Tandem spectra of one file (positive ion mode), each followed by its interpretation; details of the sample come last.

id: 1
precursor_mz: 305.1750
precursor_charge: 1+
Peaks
81.0702|131 C6H9+
93.0700|139 C7H9+
105.0700|170 C8H9+
107.0856|145 C8H11+ loss of C10H14O4
119.0857|338 C9H11+ loss of C9H14O4
131.0857|328 C10H11+ loss of C8H14O4
133.1013|205 C10H13+ loss of C8H12O4
143.0857|483 C11H11+ loss of C7H14O4
145.1013|222 C11H13+ loss of C7H12O4
147.0806|238 C10H11O+ loss of C8H14O3
157.1014|315 C12H13+ loss of C6H12O4
159.0807|216 C11H11O+ loss of C7H14O3
161.0963|239 C11H13O+ loss of C7H12O3
167.0853|165 C13H11+ loss of C5H14O4
169.1012|132 C13H13+ loss of C5H12O4
171.1170|156 C13H15+ loss of C5H10O4
181.1012|174
183.1172|225 C14H15+ loss of C4H10O4
185.0962|203 C13H13O+ loss of C5H12O3
185.1326|293 C14H17+ loss of C4H8O4
195.1171|526 C15H15+ loss of C3H10O4
199.1484|326 C15H19+ loss of C3H6O4
209.1327|695 C16H17+ loss of C2H8O4
213.1276|266 C15H17O+ loss of C3H8O3
224.1156|183
227.1433|1000 C16H19O+ loss of C2H6O3
237.1277|310 C17H17O+ loss of CH8O3
245.1540|252 C16H21O2+ loss of C2H4O2
255.1383|782 C17H19O2+ loss of CH6O2
259.1695|165 C17H23O2+ loss of CH2O2
269.1538|212 C18H21O2+ loss of 2 H2O
270.1207|149
273.1488|582 C17H21O3+ loss of CH4O
287.1644|432 C18H23O3+ loss of H2O
288.1317|203
305.1753|559 precursor
END
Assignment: Composition C18H25O4+; not identified further. Estimated probability 1.00. It comes off at 7.6 min.

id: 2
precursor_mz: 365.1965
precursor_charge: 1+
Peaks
105.0700|434 C8H9+
107.0857|456 C8H11+
109.0650|358 C7H9O+
119.0857|702 C9H11+
123.0807|406 C8H11O+
131.0857|349 C10H11+
133.1011|513 C10H13+
135.0804|527 C9H11O+
145.1012|432 C11H13+
147.0807|351 C10H11O+
157.1015|617 C12H13+
159.1170|461 C12H15+
161.0961|433 C11H13O+
171.1173|509 C13H15+ loss of C7H14O6
175.1121|370 C12H15O+ loss of C8H14O5
183.1172|389 C14H15+ loss of C6H14O6
185.1328|532 C14H17+ loss of C6H12O6
195.1173|408 C15H15+ loss of C5H14O6
199.1122|431 C14H15O+ loss of C6H14O5
209.1331|555
213.1275|534 C15H17O+ loss of C5H12O5
217.1225|420 C14H17O2+ loss of C6H12O4
227.1434|695 C16H19O+ loss of C4H10O5
245.1539|370 C16H21O2+ loss of C4H8O4
255.1386|681 C17H19O2+ loss of C3H10O4
269.1540|466 C18H21O2+ loss of C2H8O4
273.1490|634 C17H21O3+ loss of C3H8O3
283.1697|463 C19H23O2+ loss of CH6O4
287.1646|653 C18H23O3+ loss of C2H6O3
301.1801|685 C19H25O3+ loss of CH2O2 + H2O
329.1752|644 C20H25O4+ loss of 2 H2O
330.1788|421
347.1482|360
347.1861|1000 C20H27O5+ loss of H2O
348.1882|451
365.1972|721 precursor
END
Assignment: Composition C20H29O6+; not identified further. Estimated probability 1.00. It comes off at 7.7 min.

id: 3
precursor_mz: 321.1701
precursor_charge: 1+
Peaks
81.0701|261 C6H9+
93.0700|266 C7H9+
95.0857|305 C7H11+
107.0855|277 C8H11+
109.0649|276 C7H9O+
119.0857|320 C9H11+
121.1013|249 C9H13+
133.1013|397 C10H13+ loss of C8H12O5
145.1013|374 C11H13+ loss of C7H12O5
157.1013|343 C12H13+ loss of C6H12O5
159.1172|334 C12H15+ loss of C6H10O5
161.0962|252 C11H13O+ loss of C7H12O4
169.1013|362 C13H13+ loss of C5H12O5
171.1169|299 C13H15+ loss of C5H10O5
173.0962|261 C12H13O+ loss of C6H12O4
173.1327|249 C13H17+ loss of C5H8O5
177.0914|286 C11H13O2+ loss of C7H12O3
183.1171|358 C14H15+ loss of C4H10O5
187.1117|332 C13H15O+ loss of C5H10O4
191.1068|246 C12H15O2+ loss of C6H10O3
197.1325|424 C15H17+ loss of C3H8O5
201.0909|244 C13H13O2+ loss of C5H12O3
201.1273|309 C14H17O+ loss of C4H8O4
211.1488|299 C16H19+ loss of C2H6O5
215.1431|320 C15H19O+ loss of C3H6O4
219.1380|273 C14H19O2+ loss of C4H6O3
225.1280|310 C16H17O+ loss of C2H8O4
229.1233|256 C15H17O2+ loss of C3H8O3
243.1378|535 C16H19O2+ loss of C2H6O3
257.1540|506 C17H21O2+ loss of CH2O2 + H2O
261.1491|406 C16H21O3+ loss of C2H4O2
275.1648|365 C17H23O3+ loss of CH2O2
285.1490|366 C18H21O3+ loss of 2 H2O
303.1595|688 C18H23O4+ loss of H2O
303.1958|316
321.1700|1000 precursor
END
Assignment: Ion C18H25O5+, likely [M+H]+ of C18H24O5; structure open. Estimated probability 0.89. It comes off at 7.7 min.

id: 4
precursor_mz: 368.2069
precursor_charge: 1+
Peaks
109.1013|128 C8H13+
119.0855|133 C9H11+
133.1013|128 C10H13+
145.1015|155 C11H13+
157.1013|170 C12H13+
159.1172|153 C12H15+
161.0964|137 C11H13O+
171.1170|151 C13H15+ loss of C6H15NO6
173.0962|125 C12H13O+ loss of C7H17NO5
185.1327|128 C14H17+ loss of C5H13NO6
213.1277|141
227.1433|199 C16H19O+ loss of C3H11NO5
231.1384|159 C15H19O2+ loss of C4H11NO4
241.1228|130 C16H17O2+ loss of C3H13NO4
241.1593|130 C17H21O+ loss of C2H9NO5
245.1536|247 C16H21O2+ loss of C3H9NO4
255.1384|224 C17H19O2+ loss of C2H11NO4
259.1334|139 C16H19O3+ loss of C3H11NO3
259.1697|273 C17H23O2+ loss of C2H7NO4
269.1542|191 C18H21O2+ loss of CH9NO4
273.1491|274 C17H21O3+ loss of C2H9NO3
287.1647|518 C18H23O3+ loss of CH7NO3
287.2004|125
291.1596|201 C17H23O4+ loss of C2H7NO2
297.1858|131
301.1439|177 C18H21O4+ loss of CH9NO2
305.1389|128 C17H21O5+ loss of C2H9NO
305.1753|459 C18H25O4+ loss of CH5NO2
315.1593|376 C19H23O4+ loss of 2 H2O + NH3
315.1962|337
319.1537|271 C18H23O5+ loss of CH7NO
333.1700|1000 C19H25O5+ loss of H2O + NH3
333.2068|325
351.1437|150
351.1808|844 C19H27O6+ loss of NH3
368.2068|151 precursor
END
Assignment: Ion C19H30NO6+, likely [M+NH4]+ of C19H26O6; structure open. Estimated probability 0.98. It comes off at 7.7 min.

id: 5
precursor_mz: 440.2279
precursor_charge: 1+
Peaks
93.0700|206 C7H9+
95.0856|208 C7H11+
107.0856|257 C8H11+
109.0650|187 C7H9O+
109.1013|198 C8H13+
121.1011|236 C9H13+
123.0807|182 C8H11O+
133.1013|209 C10H13+
135.0806|181 C9H11O+
145.1013|230 C11H13+
148.1121|185
157.1012|193 C12H13+
159.1169|208 C12H15+
171.1166|221 C13H15+
281.1539|239 C19H21O2+ loss of C3H13NO6
285.1488|203
299.1644|394 C19H23O3+ loss of C3H11NO5
313.1430|225 C19H21O4+ loss of C3H13NO4
313.1796|243 C20H25O3+ loss of C2H9NO5
327.1593|326 C20H23O4+ loss of C2H11NO4
327.1963|186 C21H27O3+ loss of CH7NO5
331.1916|200 C20H27O4+ loss of C2H7NO4
341.1750|302 C21H25O4+ loss of CH9NO4
345.1703|430 C20H25O5+ loss of C2H9NO3
355.1543|260 C21H23O5+ loss of CH11NO3
359.1854|648 C21H27O5+ loss of CH7NO3
359.2235|188
363.1803|238 C20H27O6+ loss of C2H7NO2
369.1665|188
373.1647|295 C21H25O6+ loss of CH9NO2
377.1976|311 C21H29O6+ loss of CH5NO2
387.1779|516
387.2188|237
391.1764|452 C21H27O7+ loss of CH7NO
405.1901|1000 C22H29O7+ loss of H2O + NH3
423.2050|369
END
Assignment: Ion C22H34NO8+, likely [M+NH4]+ of C22H30O8; structure open. Estimated probability 0.98. It comes off at 7.7 min.

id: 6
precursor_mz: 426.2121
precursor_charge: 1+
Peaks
81.0702|326 C6H9+
93.0700|286 C7H9+
95.0856|486 C7H11+
99.0441|310 C5H7O2+
107.0856|415 C8H11+
109.1013|410 C8H13+
119.0857|309 C9H11+
121.1014|310 C9H13+
133.1014|312 C10H13+
137.0962|436 C9H13O+
145.1011|262 C11H13+
157.1014|261 C12H13+
159.1170|280 C12H15+
161.0960|253 C11H13O+
171.1171|249 C13H15+
271.1334|292
285.1494|393 C18H21O3+ loss of C3H11NO5
299.1288|270 C18H19O4+ loss of C3H13NO4
303.1596|310 C18H23O4+ loss of C3H9NO4
313.1442|367 C19H21O4+ loss of C2H11NO4
313.1805|311 C20H25O3+ loss of CH7NO5
327.1595|273 C20H23O4+ loss of CH9NO4
327.1966|277
331.1546|561 C19H23O5+ loss of C2H9NO3
345.1703|526 C20H25O5+ loss of CH7NO3
345.2072|393
349.1653|388 C19H25O6+ loss of C2H7NO2
359.1494|459 C20H23O6+ loss of CH9NO2
359.1873|274
363.1811|528 C20H27O6+ loss of CH5NO2
373.1640|450 C21H25O6+ loss of 2 H2O + NH3
373.2025|522
377.1586|701
391.1756|1000 C21H27O7+ loss of H2O + NH3
391.2141|528
409.1841|650
END
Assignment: Ion C21H32NO8+, likely [M+NH4]+ of C21H28O8; structure open. Estimated probability 0.95. It comes off at 7.7 min.

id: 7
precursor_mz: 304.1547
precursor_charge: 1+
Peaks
81.0702|23
91.0545|12
93.0701|12
95.0858|12
105.0701|22
121.1012|17
147.0442|574 C9H7O2+ loss of C8H15NO2
149.0599|118 C9H9O2+ loss of C8H13NO2
149.0966|17
155.0863|16
161.0600|18
173.0600|45 C11H9O2+ loss of C6H13NO2
177.0910|26
195.1172|38
197.0965|48 C14H13O+ loss of C3H9NO3
197.1326|139 C15H17+ loss of C2H5NO4
207.1173|25
208.0887|55
209.1174|24
213.1275|13
223.1121|953 C16H15O+ loss of CH7NO3
225.1277|49 C16H17O+ loss of CH5NO3
226.1300|13
237.1131|16
241.1227|463 C16H17O2+ loss of CH5NO2
244.1400|12
248.1010|16
251.1070|65 C17H15O2+ loss of 2 H2O + NH3
255.1226|14
258.1562|16
269.1175|773 C17H17O3+ loss of H2O + NH3
272.1312|13
286.1505|36
286.1840|17
287.1282|1000 C17H19O4+ loss of NH3
304.1566|120 precursor
END
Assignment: Ion C17H22NO4+, likely [M+NH4]+ of C17H18O4; structure open. Estimated probability 0.96. It comes off at 7.7 min.

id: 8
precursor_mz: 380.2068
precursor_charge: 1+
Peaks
95.0856|97 C7H11+
105.0700|96 C8H9+
115.0755|125 C6H11O2+
119.0855|111 C9H11+
133.1013|92 C10H13+
145.1014|107 C11H13+
157.1015|114 C12H13+
171.1170|127 C13H15+
173.0966|102 C12H13O+
211.1124|95
211.1483|104 C16H19+ loss of C4H11NO6
229.1225|94 C15H17O2+ loss of C5H13NO4
239.1436|139 C17H19O+ loss of C3H11NO5
243.1380|112 C16H19O2+ loss of C4H11NO4
253.1233|92 C17H17O2+ loss of C3H13NO4
253.1590|113 C18H21O+ loss of C2H9NO5
257.1540|173 C17H21O2+ loss of C3H9NO4
267.1384|127 C18H19O2+ loss of C2H11NO4
271.1335|103 C17H19O3+ loss of C3H11NO3
271.1695|235 C18H23O2+ loss of C2H7NO4
281.1541|172 C19H21O2+ loss of CH9NO4
285.1490|213 C18H21O3+ loss of C2H9NO3
299.1646|427 C19H23O3+ loss of CH7NO3
303.1595|192 C18H23O4+ loss of C2H7NO2
313.1439|135 C19H21O4+ loss of CH9NO2
317.1389|123 C18H21O5+ loss of C2H9NO
317.1752|493 C19H25O4+ loss of CH5NO2
327.1594|360 C20H23O4+ loss of 2 H2O + NH3
327.1962|113
331.1544|190 C19H23O5+ loss of CH7NO
345.1332|102
345.1700|920 C20H25O5+ loss of H2O + NH3
345.2068|153
363.1428|289
363.1809|1000 C20H27O6+ loss of NH3
380.2112|192 precursor
END
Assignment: Ion C20H30NO6+, likely [M+NH4]+ of C20H26O6; structure open. Estimated probability 0.98. It comes off at 7.7 min.

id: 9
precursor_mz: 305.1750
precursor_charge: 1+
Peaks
81.0701|266 C6H9+
95.0856|223 C7H11+
105.0701|240 C8H9+
107.0857|315 C8H11+ loss of C10H14O4
119.0857|353 C9H11+ loss of C9H14O4
121.1014|226 C9H13+ loss of C9H12O4
129.0183|295 C5H5O4+ loss of C13H20
131.0856|286 C10H11+ loss of C8H14O4
133.1013|256 C10H13+ loss of C8H12O4
143.0856|369 C11H11+ loss of C7H14O4
145.1013|375 C11H13+ loss of C7H12O4
147.0442|292 C9H7O2+ loss of C9H18O2
148.0475|290
157.1015|424 C12H13+ loss of C6H12O4
159.0807|227 C11H11O+ loss of C7H14O3
159.1171|335 C12H15+ loss of C6H10O4
171.1170|310 C13H15+ loss of C5H10O4
185.0966|226 C13H13O+ loss of C5H12O3
185.1326|454 C14H17+ loss of C4H8O4
195.1170|244 C15H15+ loss of C3H10O4
199.1483|332 C15H19+ loss of C3H6O4
209.1329|346 C16H17+ loss of C2H8O4
213.1278|341 C15H17O+ loss of C3H8O3
224.1155|740
227.1433|614 C16H19O+ loss of C2H6O3
242.1260|418
245.1535|346 C16H21O2+ loss of C2H4O2
255.1385|338 C17H19O2+ loss of CH6O2
259.1697|375 C17H23O2+ loss of CH2O2
269.1540|309 C18H21O2+ loss of 2 H2O
270.1212|646
273.1490|286 C17H21O3+ loss of CH4O
287.1287|225
287.1646|938 C18H23O3+ loss of H2O
288.1315|822
305.1753|1000 precursor
END
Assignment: Composition C18H25O4+; not identified further. Estimated probability 1.00. It comes off at 7.7 min.

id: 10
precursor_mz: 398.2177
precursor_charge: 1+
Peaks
81.0702|182 C6H9+
95.0857|216 C7H11+
107.0856|206 C8H11+
109.0648|178 C7H9O+
109.1013|196 C8H13+
133.1013|190 C10H13+
135.0806|174 C9H11O+
145.1014|168 C11H13+
157.1013|179 C12H13+
159.1169|174 C12H15+
163.1120|163 C11H15O+
171.1169|180 C13H15+
217.1219|190 C14H17O2+ loss of C6H15NO5
229.1233|172
239.1439|165 C17H19O+ loss of C3H13NO6
243.1389|237
257.1541|267 C17H21O2+ loss of C3H11NO5
271.1331|188 C17H19O3+ loss of C3H13NO4
271.1688|222 C18H23O2+ loss of C2H9NO5
275.1644|185 C17H23O3+ loss of C3H9NO4
285.1490|358 C18H21O3+ loss of C2H11NO4
299.1645|273 C19H23O3+ loss of CH9NO4
303.1593|408 C18H23O4+ loss of C2H9NO3
313.1439|200 C19H21O4+ loss of CH11NO3
317.1752|510 C19H25O4+ loss of CH7NO3
321.1703|304 C18H25O5+ loss of C2H7NO2
327.1594|174 C20H23O4+ loss of H9NO3
331.1544|347 C19H23O5+ loss of CH9NO2
335.1489|168 C18H23O6+ loss of C2H9NO
335.1857|399 C19H27O5+ loss of CH5NO2
345.1701|515 C20H25O5+ loss of 2 H2O + NH3
349.1650|377 C19H25O6+ loss of CH7NO
363.1426|245
363.1806|1000 C20H27O6+ loss of H2O + NH3
363.2181|200
381.1924|567 C20H29O7+ loss of NH3
END
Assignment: Ion C20H32NO7+, likely [M+NH4]+ of C20H28O7; structure open. Estimated probability 0.98. It comes off at 7.8 min.

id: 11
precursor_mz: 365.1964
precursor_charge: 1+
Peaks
81.0702|417 C6H9+
93.0700|486 C7H9+
95.0855|380 C7H11+
107.0856|497 C8H11+
109.0648|422 C7H9O+
109.1013|388 C8H13+
119.0856|429 C9H11+
121.1012|359 C9H13+
123.0804|390 C8H11O+
131.0856|370 C10H11+
133.1011|449 C10H13+
135.0807|388 C9H11O+
143.0858|362 C11H11+
145.1013|479 C11H13+
147.0805|367 C10H11O+
157.1012|452 C12H13+
159.1169|453 C12H15+
171.1170|568 C13H15+ loss of C7H14O6
177.0911|386 C11H13O2+ loss of C9H16O4
185.1322|373 C14H17+ loss of C6H12O6
199.1116|473 C14H15O+ loss of C6H14O5
213.1275|438 C15H17O+ loss of C5H12O5
217.1222|391 C14H17O2+ loss of C6H12O4
227.1432|352 C16H19O+ loss of C4H10O5
269.1538|506 C18H21O2+ loss of C2H8O4
273.1488|357 C17H21O3+ loss of C3H8O3
283.1694|418 C19H23O2+ loss of CH6O4
287.1642|547 C18H23O3+ loss of C2H6O3
301.1801|616 C19H25O3+ loss of CH2O2 + H2O
305.1754|377 C18H25O4+ loss of C2H4O2
319.1911|410 C19H27O4+ loss of CH2O2
329.1744|724 C20H25O4+ loss of 2 H2O
330.1776|399
347.1856|1000 C20H27O5+ loss of H2O
348.1882|562
365.1959|858 precursor
END
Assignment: Composition C20H29O6+; not identified further. Estimated probability 1.00. It comes off at 7.8 min.

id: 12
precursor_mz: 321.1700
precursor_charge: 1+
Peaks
81.0701|285 C6H9+
93.0700|274 C7H9+
95.0856|283 C7H11+
105.0700|328 C8H9+
107.0856|344 C8H11+
109.0648|258 C7H9O+
109.1013|268 C8H13+
119.0856|391 C9H11+
121.1012|276 C9H13+
131.0858|293 C10H11+ loss of C8H14O5
133.1013|380 C10H13+ loss of C8H12O5
143.0856|252 C11H11+ loss of C7H14O5
145.1011|355 C11H13+ loss of C7H12O5
157.1012|390 C12H13+ loss of C6H12O5
159.1170|379 C12H15+ loss of C6H10O5
161.0961|263 C11H13O+ loss of C7H12O4
171.1171|314 C13H15+ loss of C5H10O5
173.0962|291 C12H13O+ loss of C6H12O4
173.1328|319 C13H17+ loss of C5H8O5
183.1169|424 C14H15+ loss of C4H10O5
185.1326|275 C14H17+ loss of C4H8O5
197.1326|546 C15H17+ loss of C3H8O5
201.1275|325 C14H17O+ loss of C4H8O4
215.1432|344 C15H19O+ loss of C3H6O4
225.1276|405 C16H17O+ loss of C2H8O4
229.1226|291 C15H17O2+ loss of C3H8O3
243.1382|614 C16H19O2+ loss of C2H6O3
257.1540|560 C17H21O2+ loss of CH2O2 + H2O
261.1490|419 C16H21O3+ loss of C2H4O2
271.1328|282 C17H19O3+ loss of CH6O2
275.1646|386 C17H23O3+ loss of CH2O2
285.1489|376 C18H21O3+ loss of 2 H2O
285.1850|277
303.1593|729 C18H23O4+ loss of H2O
303.1957|505
321.1696|1000 precursor
END
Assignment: Composition C18H25O5+; not identified further. Estimated probability 1.00. It comes off at 7.8 min.

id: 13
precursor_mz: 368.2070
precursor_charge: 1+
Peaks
107.0855|157 C8H11+
109.1012|125 C8H13+
119.0857|141 C9H11+
121.1013|134 C9H13+
133.1013|136 C10H13+
145.1013|155 C11H13+
157.1014|149 C12H13+
159.1170|157 C12H15+
171.1167|170 C13H15+ loss of C6H15NO6
173.1328|130 C13H17+ loss of C6H13NO6
185.1328|140 C14H17+ loss of C5H13NO6
199.1483|130 C15H19+ loss of C4H11NO6
213.1277|166
227.1437|191 C16H19O+ loss of C3H11NO5
231.1384|165 C15H19O2+ loss of C4H11NO4
241.1231|151 C16H17O2+ loss of C3H13NO4
241.1586|154 C17H21O+ loss of C2H9NO5
245.1540|259 C16H21O2+ loss of C3H9NO4
255.1384|290 C17H19O2+ loss of C2H11NO4
259.1335|159 C16H19O3+ loss of C3H11NO3
259.1696|249 C17H23O2+ loss of C2H7NO4
269.1540|179 C18H21O2+ loss of CH9NO4
273.1489|537 C17H21O3+ loss of C2H9NO3
287.1645|533 C18H23O3+ loss of CH7NO3
287.2001|135
291.1597|298 C17H23O4+ loss of C2H7NO2
301.1439|225 C18H21O4+ loss of CH9NO2
305.1751|543 C18H25O4+ loss of CH5NO2
315.1591|397 C19H23O4+ loss of 2 H2O + NH3
315.1963|314
319.1542|347 C18H23O5+ loss of CH7NO
333.1699|1000 C19H25O5+ loss of H2O + NH3
333.2065|322
351.1435|208
351.1806|862 C19H27O6+ loss of NH3
351.2173|156
END
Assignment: Ion C19H30NO6+, likely [M+NH4]+ of C19H26O6; structure open. Estimated probability 0.97. It comes off at 7.8 min.

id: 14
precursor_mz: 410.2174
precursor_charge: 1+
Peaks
95.0856|211 C7H11+
107.0857|206 C8H11+
109.0650|187 C7H9O+
109.1013|191 C8H13+
119.0856|191 C9H11+
121.1010|214 C9H13+
133.1015|174 C10H13+
145.1011|194 C11H13+
157.1013|174 C12H13+
197.1328|206 C15H17+
213.1277|188 C15H17O+ loss of C6H15NO6
229.1227|171 C15H17O2+ loss of C6H15NO5
241.1226|244
255.1386|255
269.1540|273 C18H21O2+ loss of C3H11NO5
283.1690|247 C19H23O2+ loss of C2H9NO5
287.1642|230 C18H23O3+ loss of C3H9NO4
297.1488|284 C19H21O3+ loss of C2H11NO4
297.1850|246 C20H25O2+ loss of CH7NO5
301.1435|176 C18H21O4+ loss of C3H11NO3
301.1798|179 C19H25O3+ loss of C2H7NO4
311.1643|278 C20H23O3+ loss of CH9NO4
315.1593|465 C19H23O4+ loss of C2H9NO3
329.1751|466 C20H25O4+ loss of CH7NO3
329.2118|194
333.1698|250 C19H25O5+ loss of C2H7NO2
343.1545|259 C20H23O5+ loss of CH9NO2
347.1859|532 C20H27O5+ loss of CH5NO2
357.1695|410 C21H25O5+ loss of 2 H2O + NH3
357.2072|290
361.1651|338 C20H25O6+ loss of CH7NO
375.1419|174
375.1805|1000 C21H27O6+ loss of H2O + NH3
375.2191|300
393.1520|166
393.1925|780 C21H29O7+ loss of NH3
END
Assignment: Ion C21H32NO7+, likely [M+NH4]+ of C21H28O7; structure open. Estimated probability 0.97. It comes off at 7.8 min.

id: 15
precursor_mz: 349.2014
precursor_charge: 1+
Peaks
81.0701|258 C6H9+
93.0700|256 C7H9+
95.0856|271 C7H11+
105.0700|266 C8H9+
107.0857|315 C8H11+
109.0649|312 C7H9O+
109.1016|248 C8H13+
119.0856|318 C9H11+
121.1011|270 C9H13+
123.0805|273 C8H11O+
133.1015|280 C10H13+
135.0807|236 C9H11O+
145.1014|308 C11H13+
157.1013|271 C12H13+ loss of C8H16O5
159.1171|292 C12H15+ loss of C8H14O5
161.0963|233 C11H13O+ loss of C9H16O4
171.1170|276 C13H15+ loss of C7H14O5
173.0961|226 C12H13O+ loss of C8H16O4
173.1328|232 C13H17+ loss of C7H12O5
187.1118|283 C13H15O+ loss of C7H14O4
201.1270|225 C14H17O+ loss of C6H12O4
211.1125|237
225.1276|237
229.1227|288 C15H17O2+ loss of C5H12O3
243.1384|331 C16H19O2+ loss of C4H10O3
257.1541|265 C17H21O2+ loss of C3H8O3
271.1334|250 C17H19O3+ loss of C3H10O2
271.1696|302 C18H23O2+ loss of C2H6O3
285.1492|256 C18H21O3+ loss of C2H8O2
285.1854|396 C19H25O2+ loss of CH2O2 + H2O
289.1437|233 C17H21O4+ loss of C3H8O
303.1595|303 C18H23O4+ loss of C2H6O
313.1800|467 C20H25O3+ loss of 2 H2O
331.1543|309
331.1912|1000 C20H27O4+ loss of H2O
349.2016|734 precursor
END
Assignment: Composition C20H29O5+; not identified further. Estimated probability 1.00. It comes off at 7.8 min.

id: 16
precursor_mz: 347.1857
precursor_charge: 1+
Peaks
81.0702|207 C6H9+
93.0700|195 C7H9+
95.0857|164 C7H11+
105.0699|175 C8H9+
107.0857|234 C8H11+
109.0649|153 C7H9O+
109.1013|145 C8H13+
119.0856|185 C9H11+
121.1012|199 C9H13+
131.0858|187 C10H11+
133.1011|182 C10H13+
135.0806|214 C9H11O+
145.1012|226 C11H13+
149.0965|146 C10H13O+ loss of C10H14O4
157.1015|235 C12H13+ loss of C8H14O5
159.1170|190 C12H15+ loss of C8H12O5
171.1169|216 C13H15+ loss of C7H12O5
173.0963|161 C12H13O+ loss of C8H14O4
173.1329|176 C13H17+ loss of C7H10O5
183.1168|163 C14H15+ loss of C6H12O5
185.1325|190 C14H17+ loss of C6H10O5
187.1120|147 C13H15O+ loss of C7H12O4
195.1169|159 C15H15+ loss of C5H12O5
199.1123|158 C14H15O+ loss of C6H12O4
209.1332|144 C16H17+ loss of C4H10O5
227.1077|172 C15H15O2+ loss of C5H12O3
241.1593|171 C17H21O+ loss of C3H6O4
255.1387|142 C17H19O2+ loss of C3H8O3
255.1745|149 C18H23O+ loss of C2H4O4
269.1540|237 C18H21O2+ loss of C2H6O3
283.1696|332 C19H23O2+ loss of CH2O2 + H2O
287.1649|196 C18H23O3+ loss of C2H4O2
301.1804|282 C19H25O3+ loss of CH2O2
311.1645|245 C20H23O3+ loss of 2 H2O
329.1752|642 C20H25O4+ loss of H2O
347.1855|1000 precursor
END
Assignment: Composition C20H27O5+; not identified further. Estimated probability 1.00. It comes off at 7.8 min.

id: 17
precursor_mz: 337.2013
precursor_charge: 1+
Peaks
81.0701|75 C6H9+
93.0701|76 C7H9+
97.0286|274 C5H5O2+
105.0700|65 C8H9+
107.0856|82 C8H11+
109.0649|80 C7H9O+
109.1013|78 C8H13+
119.0855|92 C9H11+
123.0806|89 C8H11O+
131.0857|69 C10H11+
133.1012|91 C10H13+
135.0807|71 C9H11O+
145.1012|99 C11H13+ loss of C8H16O5
151.0756|353 C9H11O2+ loss of C10H18O3
157.1013|64 C12H13+ loss of C7H16O5
159.1171|83 C12H15+ loss of C7H14O5
161.0963|95 C11H13O+ loss of C8H16O4
171.1171|98 C13H15+ loss of C6H14O5
173.1328|76 C13H17+ loss of C6H12O5
175.1118|117 C12H15O+ loss of C7H14O4
189.1276|142 C13H17O+ loss of C6H12O4
207.1381|184 C13H19O2+ loss of C6H10O3
213.1277|66
217.1225|123 C14H17O2+ loss of C5H12O3
227.1429|64 C16H19O+ loss of C3H10O4
231.1383|86 C15H19O2+ loss of C4H10O3
235.1332|882 C14H19O3+ loss of C5H10O2
245.1539|74 C16H21O2+ loss of C3H8O3
259.1334|83 C16H19O3+ loss of C3H10O2
273.1488|93 C17H21O3+ loss of C2H8O2
287.1644|77 C18H23O3+ loss of CH6O2
301.1799|88 C19H25O3+ loss of 2 H2O
305.1750|119 C18H25O4+ loss of CH4O
319.1538|104
319.1902|158 C19H27O4+ loss of H2O
337.2009|1000 precursor
END
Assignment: Composition C19H29O5+; not identified further. Estimated probability 1.00. It comes off at 7.8 min.

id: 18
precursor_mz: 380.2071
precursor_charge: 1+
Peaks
81.0701|92 C6H9+
95.0858|98 C7H11+
107.0858|112 C8H11+
115.0755|483 C6H11O2+
133.1012|97 C10H13+
145.1014|114 C11H13+
157.1015|111 C12H13+
171.1168|125 C13H15+
187.1121|96 C13H15O+ loss of C7H15NO5
193.0862|104 C11H13O3+ loss of C9H17NO3
217.1231|94 C14H17O2+ loss of C6H13NO4
229.1230|94 C15H17O2+ loss of C5H13NO4
239.1441|107 C17H19O+ loss of C3H11NO5
243.1385|130 C16H19O2+ loss of C4H11NO4
253.1594|123 C18H21O+ loss of C2H9NO5
257.1541|183 C17H21O2+ loss of C3H9NO4
267.1384|110 C18H19O2+ loss of C2H11NO4
271.1340|97 C17H19O3+ loss of C3H11NO3
271.1698|235 C18H23O2+ loss of C2H7NO4
281.1543|149 C19H21O2+ loss of CH9NO4
283.1696|92 C19H23O2+ loss of CH7NO4
285.1491|220 C18H21O3+ loss of C2H9NO3
299.1648|449 C19H23O3+ loss of CH7NO3
299.2013|101
303.1595|189 C18H23O4+ loss of C2H7NO2
313.1443|120 C19H21O4+ loss of CH9NO2
317.1754|543 C19H25O4+ loss of CH5NO2
317.2116|96
327.1596|398 C20H23O4+ loss of 2 H2O + NH3
327.1965|104
331.1545|132 C19H23O5+ loss of CH7NO
345.1702|1000 C20H25O5+ loss of H2O + NH3
345.2070|164
363.1429|137
363.1811|919 C20H27O6+ loss of NH3
380.2112|179 precursor
END
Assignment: Ion C20H30NO6+, likely [M+NH4]+ of C20H26O6; structure open. Estimated probability 0.97. It comes off at 7.8 min.

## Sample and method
Source given for the study: environmental samples
Acquired on: Q Exactive
Study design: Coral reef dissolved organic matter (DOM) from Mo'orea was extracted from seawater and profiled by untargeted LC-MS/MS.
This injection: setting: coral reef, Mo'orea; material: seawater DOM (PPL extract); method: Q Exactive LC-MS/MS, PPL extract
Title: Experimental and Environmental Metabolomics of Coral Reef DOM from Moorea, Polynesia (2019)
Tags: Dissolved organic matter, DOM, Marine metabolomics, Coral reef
